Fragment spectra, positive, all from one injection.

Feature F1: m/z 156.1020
[55.0548, 3], [67.0546, 29] C5H7+ (C3H7NO2 lost)
[69.0701, 2], [72.9374, 3]
[73.9377, 2], [74.0967, 4] C4H12N+ (C4H2O2 lost)
[93.0701, 11] C7H9+ (CH5NO2 lost), [95.0856, 32] C7H11+ (CH3NO2 lost)
[110.0717, 2], [111.0806, 10] C7H11O+ (CH3NO lost)
[113.9636, 4], [114.9657, 3]
[115.9645, 4], [131.9742, 3]
[138.0912, 3], [139.0754, 100] C8H11O2+ (NH3 lost)
[140.0784, 3], [156.1023, 27] C8H14NO2+ precursor
-> Composition C8H14NO2+; not identified further. Confidence 0.99. tR 2.0 min.

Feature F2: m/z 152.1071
[70.9421, 2], [81.0701, 2]
[91.0543, 100] C7H7+ (C2H7NO lost), [92.0575, 4]
[105.0700, 5] C8H9+ (CH5NO lost), [107.0491, 4]
[110.0350, 9], [110.0601, 2]
[111.9683, 3], [117.0699, 61] C9H9+ (H2O + NH3 lost)
[118.0734, 3], [128.0458, 3]
[152.1069, 12] C9H14NO+ precursor
-> Composition C9H14NO+; not identified further. Class: Benzene and substituted derivatives. Confidence 1.00. tR 0.6 min.

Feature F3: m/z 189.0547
[105.0701, 3], [119.0862, 3]
[133.0649, 11] C9H9O+ (C2O2 lost), [161.0598, 100] C10H9O2+ (CO lost)
[162.0640, 4], [178.9341, 3]
[189.0551, 15] C11H9O3+ precursor
-> Composition C11H9O3+; not identified further. Confidence 1.00. tR 2.3 min.

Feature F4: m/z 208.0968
[64.9012, 3], [84.9598, 7]
[93.0702, 4] C7H9+, [105.0697, 4] C8H9+
[149.0601, 16] C9H9O2+ (C2H5NO lost), [152.8394, 4]
[162.0539, 3], [165.0785, 11] C9H11NO2+•
[180.1019, 60] C10H14NO2+ (CO lost), [181.0724, 3]
[181.1050, 7], [191.1063, 3]
[208.0972, 100] C11H14NO3+ precursor
-> Composition C11H14NO3+; not identified further. Confidence 0.99. tR 2.4 min.

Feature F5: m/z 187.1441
[69.0703, 3] C5H9+, [72.0447, 10] C3H6NO+
[86.0966, 76] C5H12N+, [114.0914, 5] C6H12NO+ (C3H7NO lost)
[128.1070, 93] C7H14NO+ (C2H5NO lost), [129.1107, 4]
[131.1178, 3] C6H15N2O+ (C3H4O lost), [145.1336, 100] C7H17N2O+ (C2H2O lost)
[146.1371, 4], [169.1337, 2] C9H17N2O+ (H2O lost)
[170.1536, 2], [187.1442, 22] C9H19N2O2+ precursor
-> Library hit: N-(5-acetamidopentyl)acetamide; C9H18N2O2; [M+H]+; CC(=O)NCCCCCNC(C)=O. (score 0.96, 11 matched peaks). tR 0.6 min.

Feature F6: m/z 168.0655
[56.9654, 4], [60.0659, 2]
[67.0545, 5] C5H7+, [67.0799, 2]
[69.0702, 100] C5H9+ (C3HNO3 lost), [70.0655, 20] C4H8N+ (C4H2O3 lost)
[70.0734, 4], [84.9599, 16]
[94.0651, 3], [95.0494, 7] C6H7O+ (C2H3NO2 lost)
[97.0648, 11] C6H9O+ (C2HNO2 lost), [98.0604, 3]
[102.9705, 4], [107.0857, 3]
[108.0438, 4] C6H6NO+ (C2H4O2 lost), [109.0649, 3]
[112.0756, 28] C6H10NO+ (C2O2 lost), [116.9664, 4]
[121.0836, 6], [122.0601, 4] C7H8NO+ (CH2O2 lost)
[123.0443, 11] C7H7O2+ (CH3NO lost), [139.9821, 7]
[140.0706, 87] C7H10NO2+ (CO lost), [141.0548, 7] C7H9O3+ (HCN lost)
[141.0738, 4], [144.1520, 2]
[149.0956, 3], [168.0654, 39] C8H10NO3+ precursor
-> Composition C8H10NO3+; not identified further. Confidence 0.99. tR 0.6 min.

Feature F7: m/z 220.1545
[59.0497, 4], [60.0449, 18] C2H6NO+
[72.0448, 9] C3H6NO+, [85.0651, 6] C5H9O+
[86.0603, 3], [86.0967, 14] C5H12N+
[90.0550, 68] C3H8NO2+, [98.0240, 5] C4H4NO2+
[100.0395, 3], [100.1116, 3]
[103.0751, 7] C5H11O2+, [116.0343, 12] C4H6NO3+
[124.0759, 8] C7H10NO+ (C3H12O3 lost), [132.1020, 11] C6H14NO2+ (C4H8O2 lost)
[142.0858, 4], [146.0813, 32] C6H12NO3+ (C4H10O lost)
[173.1287, 8], [175.0870, 9]
[184.0970, 19], [184.1336, 5] C10H18NO2+ (2 H2O lost)
[185.0993, 3], [189.1149, 4]
[190.1220, 3], [202.1078, 22]
[202.1438, 100] C10H20NO3+ (H2O lost), [203.1476, 7]
[215.0476, 3], [220.1541, 7] C10H22NO4+ precursor
-> Likely formula C10H21NO4 ([M+H]+, ion C10H22NO4+). Confidence 0.96. tR 0.5 min.

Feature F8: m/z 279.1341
[60.0260, 2], [61.9304, 3]
[70.0656, 19] C4H8N+ pyrrolinium (proline/pyrrolidine immonium), [83.0678, 3]
[91.0542, 4] C7H7+ benzyl/tropylium, [104.0628, 3]
[114.0550, 3] C5H8NO2+, [116.0707, 96] C5H10NO2+
[119.0489, 6] C8H7O+, [120.0808, 3] C8H10N+ phenylalanine immonium
[136.0757, 100] C8H10NO+ tyrosine immonium, [137.0792, 3]
[147.0439, 4] C9H7O2+, [149.0229, 5] C8H5O3+
[215.1390, 5], [220.9099, 3]
[234.1134, 9] C13H16NO3+ (CH3NO lost), [260.9733, 4]
[262.1073, 9] C14H16NO4+ (NH3 lost), [279.1337, 13] C14H19N2O4+ precursor
-> [M+H]+ of tyrosyl-proline (C14H18N2O4); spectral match. NC(Cc1ccc(O)cc1)C(=O)N1CCCC1C(=O)O. Compound class: Organic acids and derivatives > Carboxylic acids and derivatives. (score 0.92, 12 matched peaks). tR 0.6 min.

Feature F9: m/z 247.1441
[120.0806, 6] C8H10N+, [124.0872, 11]
[130.0651, 9] C9H8N+, [147.0919, 13] C9H11N2+
[229.1341, 10] C14H17N2O+ (H2O lost), [247.1444, 100] C14H19N2O2+ precursor
-> Composition C14H19N2O2+; not identified further. Confidence 0.98. tR 2.4 min.

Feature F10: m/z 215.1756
[71.0494, 4], [84.9599, 15]
[86.0966, 54] C5H12N+, [98.1207, 4]
[128.1072, 48] C7H14NO+ (C4H9NO lost), [138.0517, 4]
[145.1335, 100] C7H17N2O+ (C4H6O lost), [156.1383, 8] C9H18NO+ (C2H5NO lost)
[157.0261, 57], [158.9281, 14]
[173.1649, 11] C9H21N2O+ (C2H2O lost), [173.8506, 4]
[176.9385, 15], [204.9337, 6]
[211.2198, 5], [215.1757, 16] C11H23N2O2+ precursor
-> Likely formula C11H22N2O2 ([M+H]+, ion C11H23N2O2+). Confidence 0.99. tR 2.2 min.
Chance of each structure for C11H22N2O2 [M+H]+: CCCC(=O)NCCCCCNC(C)=O (in silico) 0.10 | CC(=O)NCCCCCNC(=O)C(C)C (in silico) 0.04 | something else 0.86

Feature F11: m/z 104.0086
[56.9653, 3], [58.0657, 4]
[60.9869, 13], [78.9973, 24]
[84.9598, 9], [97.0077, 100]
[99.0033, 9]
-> Unknown. tR 1.3 min.

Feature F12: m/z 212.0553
[82.1055, 6], [84.9598, 25]
[135.1284, 6], [166.0500, 100] C8H8NO3+ (CH2O2 lost)
[194.0452, 77] C9H8NO4+ (H2O lost), [212.0575, 9] C9H10NO5+ precursor
-> Likely formula C9H9NO5 ([M+H]+, ion C9H10NO5+). Confidence 0.96. tR 0.8 min.
Chance of each structure for C9H9NO5 [M+H]+: DIMBOA, COc1ccc2c(c1)OC(O)C(=O)N2O 0.14 | something else 0.86

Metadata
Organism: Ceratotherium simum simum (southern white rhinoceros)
Acquired on: Q Exactive
Preparation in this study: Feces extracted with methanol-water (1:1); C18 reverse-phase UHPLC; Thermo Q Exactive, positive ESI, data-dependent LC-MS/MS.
Sample metadata: extract: methanol-water (1:1); sex: female; material: feces; method: C18 reverse phase, positive ESI, Q Exactive; health: healthy
Title: SD Zoo - Rhino fecal samples 2019
